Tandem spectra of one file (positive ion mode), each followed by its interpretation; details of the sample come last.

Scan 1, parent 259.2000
123.1157 3
125.0951 5 C8H13O+ loss of C5H14N2O2
135.0795 8 C9H11O+ loss of C4H16N2O2
143.0844 4
146.1164 100 C7H16NO2+ loss of C6H11NO
153.0898 4
155.0689 10
157.0997 5
163.0739 5
167.0692 4
171.1156 4
175.0851 6
181.0845 5
194.9391 4
195.0998 4
199.1109 5
199.1788 6 C11H23N2O+ loss of C2H4O2
209.0790 4
213.1108 5
213.1257 5
217.9544 4
259.1983 12 C13H27N2O3+ precursor
Assignment: Likely formula C13H26N2O3 ([M+H]+, ion C13H27N2O3+). Estimated probability 0.97. Observed at 245 s.

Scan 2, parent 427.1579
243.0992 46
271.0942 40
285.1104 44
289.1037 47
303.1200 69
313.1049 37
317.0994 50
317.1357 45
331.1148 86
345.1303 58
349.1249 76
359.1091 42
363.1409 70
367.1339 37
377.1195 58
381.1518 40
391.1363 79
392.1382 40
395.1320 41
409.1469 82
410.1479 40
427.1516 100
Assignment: No confident match or formula. Observed at 260 s.

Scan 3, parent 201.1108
123.0795 6 C8H11O+ loss of C2H6O3
129.0687 3
137.0586 3
137.0950 100 C9H13O+ loss of CH2O2 + H2O
141.0899 2
147.0793 23 C10H11O+ loss of 3 H2O
155.1053 13 C9H15O2+ loss of CH2O2
165.0897 20 C10H13O2+ loss of 2 H2O
183.1001 8 C10H15O3+ loss of H2O
201.1104 67 C10H17O4+ precursor
Assignment: Ion formula C10H17O4+; adduct and structure open. Estimated probability 1.00. Observed at 251 s.

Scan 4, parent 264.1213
158.0586 5 C10H8NO+ loss of C4H10O3
158.1527 5
160.0746 6 C10H10NO+ loss of C4H8O3
162.0901 3
176.1061 7 C11H14NO+ loss of C3H4O3
177.0897 9 C11H13O2+ loss of C3H5NO2
177.1088 7
186.0900 13 C12H12NO+ loss of C2H6O3
190.0848 6 C11H12NO2+ loss of C3H6O2
196.1260 3
204.0642 8 C11H10NO3+ loss of C3H8O
204.1003 100 C12H14NO2+ loss of C2H4O2
204.1367 5
208.0954 4
218.0792 4 C12H12NO3+ loss of C2H6O
218.1143 8
219.0997 9 C13H15O3+ loss of CH3NO
223.0933 8
232.0583 3
232.0947 12 C13H14NO3+ loss of CH4O
246.1094 16
264.1208 97 C14H18NO4+ precursor
Assignment: Ion formula C14H18NO4+; adduct and structure open. Estimated probability 0.99. Observed at 269 s.

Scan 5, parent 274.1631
123.1159 6 C9H15+ loss of C4H9NO5
133.1003 3
135.0793 2
147.1157 16 C11H15+ loss of C2H9NO5
151.1105 21 C10H15O+ loss of C3H9NO4
157.1002 2
159.1155 2
161.0948 2
165.1261 7 C11H17O+ loss of C2H7NO4
169.1210 9 C10H17O2+ loss of C3H7NO3
175.1103 30 C12H15O+ loss of CH9NO4
179.1051 2
183.1001 6 C10H15O3+ loss of C3H9NO2
183.1364 8 C11H19O2+ loss of C2H5NO3
193.1207 81 C12H17O2+ loss of CH7NO3
203.1050 18 C13H15O2+ loss of H9NO3
211.1311 45 C12H19O3+ loss of CH5NO2
221.1154 62 C13H17O3+ loss of 2 H2O + NH3
239.1258 100 C13H19O4+ loss of H2O + NH3
257.1363 28 C13H21O5+ loss of NH3
274.1627 9 C13H24NO5+ precursor
Assignment: Ion formula C13H24NO5+; adduct and structure open. Estimated probability 1.00. Observed at 254 s.

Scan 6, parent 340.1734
133.1002 7 C10H13+
147.0793 5 C10H11O+ loss of C7H15NO5
147.1157 5 C11H15+ loss of C6H11NO6
155.1054 6 C9H15O2+ loss of C8H11NO4
161.0948 10 C11H13O+ loss of C6H13NO5
166.0850 7 C9H12NO2+ loss of C8H14O4
175.1104 26 C12H15O+ loss of C5H11NO5
179.1053 7 C11H15O2+ loss of C6H11NO4
202.1210 16 C13H16NO+ loss of C4H10O5
203.1050 24 C13H15O2+ loss of C4H11NO4
205.1207 6 C13H17O2+ loss of C4H9NO4
206.1160 5 C12H16NO2+ loss of C5H10O4
207.1362 15 C13H19O2+ loss of C4H7NO4
230.1156 8 C14H16NO2+ loss of C3H10O4
234.1470 15 C14H20NO2+ loss of C3H6O4
235.1309 7 C14H19O3+ loss of C3H7NO3
248.1259 6 C14H18NO3+ loss of C3H8O3
262.1417 16 C15H20NO3+ loss of C2H6O3
280.1520 10 C15H22NO4+ loss of C2H4O2
294.1677 64 C16H24NO4+ loss of CH2O2
308.1469 11 C16H22NO5+ loss of CH4O
340.1725 100 C17H26NO6+ precursor
Assignment: Likely formula C17H25NO6 ([M+H]+, ion C17H26NO6+). Class: Carboxylic acids and derivatives. Estimated probability 0.96. Observed at 262 s.

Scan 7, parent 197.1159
131.0846 3 C10H11+ loss of CH6O3
133.1002 40 C10H13+ loss of CH2O2 + H2O
135.1158 7 C10H15+ loss of CH2O3
151.1105 7 C10H15O+ loss of CH2O2
161.0948 33 C11H13O+ loss of 2 H2O
165.0533 3
179.1052 100 C11H15O2+ loss of H2O
197.1156 83 C11H17O3+ precursor
Assignment: C11H16O3, [M+H]+: Loliolide or an isomer (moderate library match). CC1(C)CC(O)CC2(C)OC(=O)C=C12. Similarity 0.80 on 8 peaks. Observed at 248 s.

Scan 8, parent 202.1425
121.1002 15 C9H13+ loss of CH7NO3
125.0951 14 C8H13O+ loss of C2H7NO2
131.0845 18 C10H11+ loss of H9NO3
138.1266 2
139.1107 5 C9H15O+ loss of CH5NO2
149.0948 99 C10H13O+ loss of 2 H2O + NH3
156.1370 2
167.1052 100 C10H15O2+ loss of H2O + NH3
184.1316 11 C10H18NO2+ loss of H2O
185.1156 21 C10H17O3+ loss of NH3
Assignment: Likely formula C10H16O3 ([M+NH4]+, ion C10H20NO3+). Class: Lactones. Estimated probability 0.95. Observed at 247 s.
Ranked candidates for C10H16O3 [M+NH4]+: 0.17 CC(=O)CCCCC1CCC(=O)O1 (in silico); 0.03 CC(=O)CCC1CC(=O)OC1(C)C; 0.03 6,6-dimethyl-5-(2-oxopropyl)oxan-2-one, CC(=O)CC1CCC(=O)OC1(C)C; 0.77 something else

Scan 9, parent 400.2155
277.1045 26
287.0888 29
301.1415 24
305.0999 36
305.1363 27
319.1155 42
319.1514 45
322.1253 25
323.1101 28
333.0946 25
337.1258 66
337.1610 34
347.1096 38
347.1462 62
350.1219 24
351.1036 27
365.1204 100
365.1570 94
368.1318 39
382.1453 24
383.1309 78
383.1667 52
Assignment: No confident match or formula. Observed at 250 s.

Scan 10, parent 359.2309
122.0955 8 C8H12N+
133.1001 12 C10H13+
135.0794 9 C9H11O+
146.0954 4 C10H12N+
147.0791 4 C10H11O+
149.0949 15 C10H13O+
158.0714 3
159.0735 5
160.1109 4 C11H14N+ loss of C10H17NO3
161.0948 14 C11H13O+ loss of C10H18N2O2
164.1057 14 C10H14NO+ loss of C11H17NO2
176.1056 8 C11H14NO+ loss of C10H17NO2
178.1213 6 C11H16NO+ loss of C10H15NO2
188.1054 4 C12H14NO+ loss of C9H17NO2
196.1316 9 C11H18NO2+ loss of C10H13NO
205.1318 40 C12H17N2O+ loss of C9H14O2
233.1264 3 C13H17N2O2+ loss of C8H14O
251.1372 4 C13H19N2O3+ loss of C8H12
300.0106 3
312.1934 3 C20H26NO2+ loss of CH5NO
341.2201 6 C21H29N2O2+ loss of H2O
359.2301 100 C21H31N2O3+ precursor
Assignment: Best ion formula, uncertain: C21H31N2O3+. Estimated probability 0.72. Observed at 269 s.

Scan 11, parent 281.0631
143.0719 13 C10H9N+•
147.0793 2
161.0949 3
175.0741 3
175.1104 4
189.0897 2
203.0685 2
203.1050 4
207.1001 2
217.1204 3
221.0796 3
221.1155 4
221.9895 100 C10H9BrN+ loss of C3H9N
235.1311 3
245.1146 2
263.1249 4
266.0214 3
281.0626 18 C13H18BrN2+ precursor
Assignment: Ion formula C13H18BrN2+; adduct and structure open. Estimated probability 0.99. Observed at 270 s.
Ranked candidates for C13H18BrN2 [M]+: 0.07 2-(5-bromo-1H-indol-3-yl)ethyl-trimethylazanium, C[N+](C)(C)CCc1c[nH]c2ccc(Br)cc12; 0.06 C[N+](C)(C)CCc1c[nH]c2cc(Br)ccc12 (in silico); 0.87 something else

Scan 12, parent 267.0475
123.0794 7
133.1001 9 C10H13+ loss of C2H3BrN2
143.0718 20 C10H9N+•
147.0792 12
161.0948 15
165.0897 7
175.0739 9
175.1104 9
179.0690 6
179.1051 8
189.0894 16
193.0844 7
203.0208 9
203.1050 12
207.0637 9
207.1000 19
221.1154 16
221.9894 100 C10H9BrN+ loss of C2H7N
235.0940 9
249.1099 15
249.1463 10
267.0474 22 C12H16BrN2+ precursor
Assignment: Likely formula C12H15BrN2 ([M+H]+, ion C12H16BrN2+). Class: Indoles and derivatives. Estimated probability 0.94. Observed at 266 s.

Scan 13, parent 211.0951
121.0639 2
123.0432 2
123.0795 18 C8H11O+ loss of C3H4O3
129.0689 5 C10H9+ loss of CH6O4
133.0637 8 C9H9O+ loss of C2H6O3
137.0586 6 C8H9O2+ loss of C3H6O2
137.0951 12 C9H13O+ loss of C2H2O3
147.0793 40 C10H11O+ loss of CH2O2 + H2O
151.0741 47 C9H11O2+ loss of C2H4O2
151.1105 3
165.0896 100 C10H13O2+ loss of CH2O2
169.0846 14 C9H13O3+ loss of C2H2O
175.0739 11 C11H11O2+ loss of 2 H2O
179.0689 9 C10H11O3+ loss of CH4O
183.1001 10 C10H15O3+ loss of CO
193.0843 56 C11H13O3+ loss of H2O
193.1207 3
211.0948 26 C11H15O4+ precursor
Assignment: Likely formula C11H14O4 ([M+H]+, ion C11H15O4+). Estimated probability 0.85. Observed at 261 s.

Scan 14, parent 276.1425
139.0743 3
153.0534 8
153.0898 2
167.0689 100 C9H11O3+ loss of C3H11NO3
171.1002 5 C9H15O3+ loss of C3H7NO3
227.0895 18 C11H15O5+ loss of CH7NO
241.1051 12 C12H17O5+ loss of H2O + NH3
Assignment: Likely formula C12H18O6 ([M+NH4]+, ion C12H22NO6+). Estimated probability 0.99. Observed at 265 s.

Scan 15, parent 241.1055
121.0639 11 C8H9O+ loss of C4H8O4
121.1003 8 C9H13+ loss of C3H4O5
123.0795 7 C8H11O+ loss of C4H6O4
125.0951 11 C8H13O+ loss of C4H4O4
135.0794 14 C9H11O+ loss of C3H6O4
149.0585 10 C9H9O2+ loss of C3H8O3
149.0949 6 C10H13O+ loss of C2H4O4
153.0898 15 C9H13O2+ loss of C3H4O3
163.0741 21 C10H11O2+ loss of C2H6O3
163.1104 7 C11H15O+ loss of CH2O4
167.0689 100 C9H11O3+ loss of C3H6O2
171.1001 6 C9H15O3+ loss of C3H2O2
177.0534 6 C10H9O3+ loss of C2H8O2
177.0895 8 C11H13O2+ loss of CH2O2 + H2O
181.0845 23 C10H13O3+ loss of C2H4O2
181.1208 8
195.1000 10 C11H15O3+ loss of CH2O2
200.1992 13
209.0793 14 C11H13O4+ loss of CH4O
223.0955 6 C12H15O4+ loss of H2O
223.1312 9
241.1043 12 C12H17O5+ precursor
Assignment: Likely formula C12H16O5 ([M+H]+, ion C12H17O5+). Estimated probability 0.83. Observed at 266 s.

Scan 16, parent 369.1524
189.0896 33 C12H13O2+ loss of C6H12O6
203.1051 42 C13H15O2+ loss of C5H10O6
217.0842 39 C13H13O3+ loss of C5H12O5
231.0997 54 C14H15O3+ loss of C4H10O5
245.1155 69 C15H17O3+ loss of C3H8O5
259.0939 33 C15H15O4+ loss of C3H10O4
259.1306 43 C16H19O3+ loss of C2H6O5
263.1250 43 C15H19O4+ loss of C3H6O4
273.1101 68 C16H17O4+ loss of C2H8O4
277.1047 41 C15H17O5+ loss of C3H8O3
287.1256 62 C17H19O4+ loss of CH6O4
291.0841 37 C15H15O6+ loss of C3H10O2
291.1199 70 C16H19O5+ loss of C2H6O3
305.1359 86 C17H21O5+ loss of CH2O2 + H2O
307.2361 35
319.1139 41
323.1454 48 C17H23O6+ loss of CH2O2
325.2460 61
333.1305 76 C18H21O6+ loss of 2 H2O
351.1031 33
351.1403 88 C18H23O7+ loss of H2O
369.1499 100 C18H25O8+ precursor
Assignment: Likely formula C18H24O8 ([M+H]+, ion C18H25O8+). Estimated probability 0.88. Observed at 255 s.

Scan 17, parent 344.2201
162.1264 2 C11H16N+ loss of C10H14O3
176.1418 2 C12H18N+ loss of C9H12O3
177.1498 10 C12H19N+•
202.1574 9 C14H20N+ loss of C7H10O3
214.1573 1 C15H20N+ loss of C6H10O3
229.1810 2
231.0997 2 C14H15O3+ loss of C7H15N
235.0944 2
249.1105 2
256.2043 2 C18H26N+ loss of C3H4O3
263.1254 2
267.1205 1
277.1053 3
281.1359 2
282.2191 2 C20H28N+ loss of CH2O3
291.1208 2
300.2299 35 C20H30NO+ loss of CO2
309.0962 1
309.1310 5
327.1066 2
327.1415 3
344.2195 100 C21H30NO3+ precursor
Assignment: Ion formula C21H30NO3+; adduct and structure open. Estimated probability 0.94. Observed at 255 s.

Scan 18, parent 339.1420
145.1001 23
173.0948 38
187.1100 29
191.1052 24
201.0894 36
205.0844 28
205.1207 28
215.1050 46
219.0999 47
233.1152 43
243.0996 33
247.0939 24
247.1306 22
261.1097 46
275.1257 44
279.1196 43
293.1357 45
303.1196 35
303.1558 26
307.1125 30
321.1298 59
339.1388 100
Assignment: Not annotated. Observed at 271 s.

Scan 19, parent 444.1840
161.0795 33 C7H13O4+
289.1048 19
303.1199 22 C17H19O5+ loss of C3H11NO5
317.1360 17 C18H21O5+ loss of C2H9NO5
331.1154 33 C18H19O6+ loss of C2H11NO4
345.1308 21 C19H21O6+ loss of CH9NO4
349.1253 36 C18H21O7+ loss of C2H9NO3
359.1101 20 C19H19O7+ loss of CH11NO3
363.1410 39 C19H23O7+ loss of CH7NO3
367.1364 22 C18H23O8+ loss of C2H7NO2
377.1203 37 C19H21O8+ loss of CH9NO2
381.1517 42 C19H25O8+ loss of CH5NO2
391.1359 48 C20H23O8+ loss of 2 H2O + NH3
391.1721 25
395.1310 35 C19H23O9+ loss of CH7NO
403.1346 45
403.1710 19
409.1106 21
409.1465 100 C20H25O9+ loss of H2O + NH3
409.1821 34
427.1207 17
427.1566 50 C20H27O10+ loss of NH3
Assignment: Likely formula C20H26O10 ([M+NH4]+, ion C20H30NO10+). Estimated probability 0.97. Observed at 260 s.

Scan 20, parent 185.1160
121.0639 7 C8H9O+ loss of C2H8O2
121.1003 31 C9H13+ loss of CH2O2 + H2O
123.0795 5 C8H11O+ loss of C2H6O2
125.0588 5 C7H9O2+ loss of C3H8O
125.0951 6 C8H13O+ loss of C2H4O2
129.0689 2
131.0845 15 C10H11+ loss of 3 H2O
139.0743 15 C8H11O2+ loss of C2H6O
139.1106 11 C9H15O+ loss of CH2O2
149.0585 3
149.0949 100 C10H13O+ loss of 2 H2O
153.0535 3
155.0327 3
157.0999 2
167.0689 8
167.1053 60 C10H15O2+ loss of H2O
171.0276 5
185.1154 8 C10H17O3+ precursor
Assignment: Ion formula C10H17O3+; adduct and structure open. Estimated probability 1.00. Observed at 265 s.

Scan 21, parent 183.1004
121.1002 3
123.0431 9 C7H7O2+ loss of C3H8O
123.0795 75 C8H11O+ loss of C2H4O2
123.1158 4
125.0588 6 C7H9O2+ loss of C3H6O
131.9733 7
133.0637 2
137.0586 7 C8H9O2+ loss of C2H6O
137.0950 100 C9H13O+ loss of CH2O2
141.0536 3
141.0897 6 C8H13O2+ loss of C2H2O
141.9575 3
141.9823 4
142.1214 2
147.0792 16 C10H11O+ loss of 2 H2O
151.0742 11 C9H11O2+ loss of CH4O
154.9889 9
155.1053 90 C9H15O2+ loss of CO
165.0896 36 C10H13O2+ loss of H2O
165.1086 8
168.0918 4
183.1001 40 C10H15O3+ precursor
Assignment: Ion formula C10H15O3+; adduct and structure open. Estimated probability 1.00. Observed at 251 s.

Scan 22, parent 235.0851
133.1000 1
147.0793 1
161.0948 1
175.0740 1
175.1106 1
179.1054 1
189.0899 1
189.1262 1
203.0324 1
206.0822 16 C14H10N2+•
207.0900 19 C14H11N2+ loss of CO
217.0849 1
217.1204 1
235.0847 100 C15H11N2O+ precursor
Assignment: Likely formula C15H10N2O ([M+H]+, ion C15H11N2O+). Estimated probability 0.98. Observed at 264 s.

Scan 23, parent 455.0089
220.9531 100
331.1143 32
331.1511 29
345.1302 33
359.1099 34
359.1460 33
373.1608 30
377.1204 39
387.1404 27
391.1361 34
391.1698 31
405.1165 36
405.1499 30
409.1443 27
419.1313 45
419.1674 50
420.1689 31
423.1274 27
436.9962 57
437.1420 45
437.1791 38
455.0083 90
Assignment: No annotation. Observed at 270 s.

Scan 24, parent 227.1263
121.0639 31 C8H9O+ loss of C4H10O3
121.1003 42 C9H13+ loss of C3H6O4
123.0796 45 C8H11O+ loss of C4H8O3
131.0845 26 C10H11+ loss of C2H8O4
135.0795 53 C9H11O+ loss of C3H8O3
139.0744 25 C8H11O2+ loss of C4H8O2
145.1000 54 C11H13+ loss of CH6O4
149.0585 27 C9H9O2+ loss of C3H10O2
149.0949 92 C10H13O+ loss of C2H6O3
153.0536 18 C8H9O3+ loss of C4H10O
153.0898 18 C9H13O2+ loss of C3H6O2
163.1105 67 C11H15O+ loss of CH2O2 + H2O
167.0689 73 C9H11O3+ loss of C3H8O
167.1054 29 C10H15O2+ loss of C2H4O2
169.0845 21 C9H13O3+ loss of C3H6O
177.0530 25
177.0897 39 C11H13O2+ loss of CH6O2
181.0843 33 C10H13O3+ loss of C2H6O
181.1210 32 C11H17O2+ loss of CH2O2
191.1050 100 C12H15O2+ loss of 2 H2O
209.1156 79 C12H17O3+ loss of H2O
227.1258 37 C12H19O4+ precursor
Assignment: Ion formula C12H19O4+; adduct and structure open. Estimated probability 1.00. Observed at 254 s.

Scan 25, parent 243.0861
123.0795 3
137.0951 2
141.0534 1
145.0748 1 C9H9N2+ loss of C3H2N2O2
147.0793 3
151.0741 3
165.0896 6
169.0845 2
170.0701 1 C10H8N3+ loss of C2H3NO2
172.0855 26 C10H10N3+ loss of C2HNO2
179.1050 1
183.1001 2
193.0841 3
197.1156 1
198.0646 7 C11H8N3O+ loss of CH3NO
200.0802 4 C11H10N3O+ loss of HNCO
207.1002 1
211.0947 3
216.0749 27 C11H10N3O2+ loss of HCN
218.0906 2
225.1104 1
243.0856 100 C12H11N4O2+ precursor
Assignment: Formula C12H10N4O2, ion [M+H]+. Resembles lumichrome (Cc1cc2nc3nc(O)nc(O)c3nc2cc1C) but not peak for peak; possibly an isomer. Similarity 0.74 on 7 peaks. Observed at 263 s.

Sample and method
Listed for the study as a whole: Synechococcus, environmental samples
Mass spectrometer: Orbitrap Fusion
Preparation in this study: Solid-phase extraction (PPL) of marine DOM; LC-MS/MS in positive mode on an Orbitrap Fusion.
Sample: method: positive mode MS2, Orbitrap Fusion; material: marine DOM (PPL extract)
Data set: DOM Interlab-LCMS 2021 - lab20
